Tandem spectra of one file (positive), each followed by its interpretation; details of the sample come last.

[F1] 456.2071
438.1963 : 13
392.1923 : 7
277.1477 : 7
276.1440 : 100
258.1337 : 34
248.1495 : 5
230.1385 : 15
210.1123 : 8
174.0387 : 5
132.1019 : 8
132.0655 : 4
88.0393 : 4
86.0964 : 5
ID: Composition C18H34NO12+; not identified further. Retention time: 2.2 min.

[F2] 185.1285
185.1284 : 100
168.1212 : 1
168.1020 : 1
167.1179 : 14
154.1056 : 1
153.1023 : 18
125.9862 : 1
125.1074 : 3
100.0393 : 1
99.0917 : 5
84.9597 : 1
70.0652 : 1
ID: Composition C9H17N2O2+; not identified further. Retention time: 2.1 min.

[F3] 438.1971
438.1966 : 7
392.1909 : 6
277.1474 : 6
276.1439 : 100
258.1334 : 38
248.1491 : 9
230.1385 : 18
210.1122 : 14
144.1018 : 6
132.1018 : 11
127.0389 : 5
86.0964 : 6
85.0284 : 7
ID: Composition C18H32NO11+; not identified further. Retention time: 2.2 min.
Chance of each structure for C18H33NO12 [M+H-H2O]+: CC(C)CC(NCC1(O)OC(CO)C(OC2OC(CO)C(O)C(O)C2O)C1O)C(=O)O (0.10) | CC(C)CC(NCC1(O)OCC(O)C(OC2OC(CO)C(O)C(O)C2O)C1O)C(=O)O (0.04) | not listed (0.86)

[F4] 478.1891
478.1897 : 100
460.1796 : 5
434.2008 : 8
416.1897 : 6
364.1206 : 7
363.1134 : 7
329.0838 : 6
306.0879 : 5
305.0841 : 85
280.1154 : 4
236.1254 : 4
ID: Likely formula C18H33NO12 ([M+Na]+, ion C18H33NNaO12+). Retention time: 2.3 min.

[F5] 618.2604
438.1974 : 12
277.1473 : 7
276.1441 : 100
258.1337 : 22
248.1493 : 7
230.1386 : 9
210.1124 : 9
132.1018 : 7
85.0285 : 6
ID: Likely formula C24H43NO17 ([M+H]+, ion C24H44NO17+). Retention time: 2.1 min.

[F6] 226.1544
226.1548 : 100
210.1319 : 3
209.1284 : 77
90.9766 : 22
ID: Likely formula C11H19N3O2 ([M+H]+, ion C11H20N3O2+). Retention time: 1.9 min.
Chance of each structure for C11H19N3O2 [M+H]+: NCCCCC1NC(=O)C2CCCN2C1=O (0.35) | not listed (0.65)

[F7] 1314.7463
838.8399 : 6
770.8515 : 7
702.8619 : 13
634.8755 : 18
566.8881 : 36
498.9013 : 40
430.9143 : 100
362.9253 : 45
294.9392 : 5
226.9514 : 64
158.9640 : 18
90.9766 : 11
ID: Unassigned. Retention time: 1.9 min.

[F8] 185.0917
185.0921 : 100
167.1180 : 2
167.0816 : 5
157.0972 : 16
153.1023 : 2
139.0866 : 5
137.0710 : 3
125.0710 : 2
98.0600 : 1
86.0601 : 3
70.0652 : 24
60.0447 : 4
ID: Composition C8H13N2O3+; not identified further. Likely class: Carboxylic acids and derivatives. Retention time: 2.4 min.
Chance of each structure for C8H12N2O3 [M+H]+: O=C1NC(CO)C(=O)N2CCCC12 (0.47) | not listed (0.53)

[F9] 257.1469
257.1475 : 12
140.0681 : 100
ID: Composition C10H22N2NaO4+; not identified further. Retention time: 2.2 min.

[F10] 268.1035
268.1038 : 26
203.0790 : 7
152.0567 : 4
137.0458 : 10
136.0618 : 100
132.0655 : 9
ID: Adenosine, Nc1ncnc2c1ncn2C1OC(CO)C(O)C1O; C10H13N5O4, [M+H]+. No standard was run. Likely class: Purine nucleosides. Retention time: 2.4 min.
Chance of each structure for C10H13N5O4 [M+H]+: Adenosine, Nc1ncnc2c1ncn2C1OC(CO)C(O)C1O (0.91) | not listed (0.09)

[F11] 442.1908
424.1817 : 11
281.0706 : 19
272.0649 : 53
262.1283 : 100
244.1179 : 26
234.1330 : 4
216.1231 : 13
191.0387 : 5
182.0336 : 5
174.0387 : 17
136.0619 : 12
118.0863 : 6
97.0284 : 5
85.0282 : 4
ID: Likely formula C17H31NO12 ([M+H]+, ion C17H32NO12+). Retention time: 2.2 min.

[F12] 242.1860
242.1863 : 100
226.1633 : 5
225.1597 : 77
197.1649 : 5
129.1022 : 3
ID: Likely formula C12H23N3O2 ([M+H]+, ion C12H24N3O2+). Retention time: 2.0 min.
Chance of each structure for C12H23N3O2 [M+H]+: 3-(4-aminobutyl)-6-(2-methylpropyl)piperazine-2,5-dione, CC(C)CC1NC(=O)C(CCCCN)NC1=O (0.40) | 3-(4-aminobutyl)-6-[(2S)-butan-2-yl]piperazine-2,5-dione, CCC(C)C1NC(=O)C(CCCCN)NC1=O (in silico) (0.10) | not listed (0.50)

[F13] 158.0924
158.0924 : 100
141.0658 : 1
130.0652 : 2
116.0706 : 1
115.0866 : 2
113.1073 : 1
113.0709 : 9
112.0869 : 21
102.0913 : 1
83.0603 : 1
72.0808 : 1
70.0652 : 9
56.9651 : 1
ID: Likely formula C6H11N3O2 ([M+H]+, ion C6H12N3O2+). Likely class: Carboxylic acids and derivatives. Retention time: 2.2 min.
Chance of each structure for C6H11N3O2 [M+H]+: 2-amino-5-(cyanoamino)pentanoic acid, N#CNCCCC(N)C(=O)O (0.30) | NC1=NCCCC(C(=O)O)N1 (0.23) | 2-amino-2-(propyliminomethylimino)acetic acid, CCCN=CN=C(N)C(=O)O (0.04) | not listed (0.43)

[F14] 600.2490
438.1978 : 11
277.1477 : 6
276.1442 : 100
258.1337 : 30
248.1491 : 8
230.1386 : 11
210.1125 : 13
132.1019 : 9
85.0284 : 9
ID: Composition C24H42NO16+; not identified further. Retention time: 2.2 min.

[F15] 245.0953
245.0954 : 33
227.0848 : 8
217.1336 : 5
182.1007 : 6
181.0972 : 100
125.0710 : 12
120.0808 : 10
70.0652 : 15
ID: Likely formula C10H16N2O3S ([M+H]+, ion C10H17N2O3S+). Likely class: Carboxylic acids and derivatives. Retention time: 2.4 min.
Chance of each structure for C10H16N2O3S [M+H]+: Cyclo(L-Pro-OMet), C[S+]([O-])CCC1NC(=O)C2CCCN2C1=O (0.35) | not listed (0.65)

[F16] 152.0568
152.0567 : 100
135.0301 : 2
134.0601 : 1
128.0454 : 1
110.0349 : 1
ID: Composition C5H6N5O+; not identified further. Retention time: 2.1 min.

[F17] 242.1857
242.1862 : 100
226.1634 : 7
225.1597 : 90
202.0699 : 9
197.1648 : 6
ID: Likely formula C12H23N3O2 ([M+H]+, ion C12H24N3O2+). Retention time: 2.3 min.
Chance of each structure for C12H23N3O2 [M+H]+: 3-(4-aminobutyl)-6-(2-methylpropyl)piperazine-2,5-dione, CC(C)CC1NC(=O)C(CCCCN)NC1=O (0.40) | 3-(4-aminobutyl)-6-[(2S)-butan-2-yl]piperazine-2,5-dione, CCC(C)C1NC(=O)C(CCCCN)NC1=O (in silico) (0.10) | not listed (0.50)

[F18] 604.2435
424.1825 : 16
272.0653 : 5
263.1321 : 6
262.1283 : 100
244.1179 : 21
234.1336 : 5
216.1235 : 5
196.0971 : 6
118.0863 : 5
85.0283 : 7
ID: Likely formula C23H41NO17 ([M+H]+, ion C23H42NO17+). Retention time: 2.3 min.

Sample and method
Source: Micromonospora chokoriensis
Acquired on: Q Exactive
Extract: Bligh and Dyer extraction, lower layer, methanol reconstituted
Medium: A1 agar
Method: Q Exactive
Study: Micromonospora DesFerrioxamines
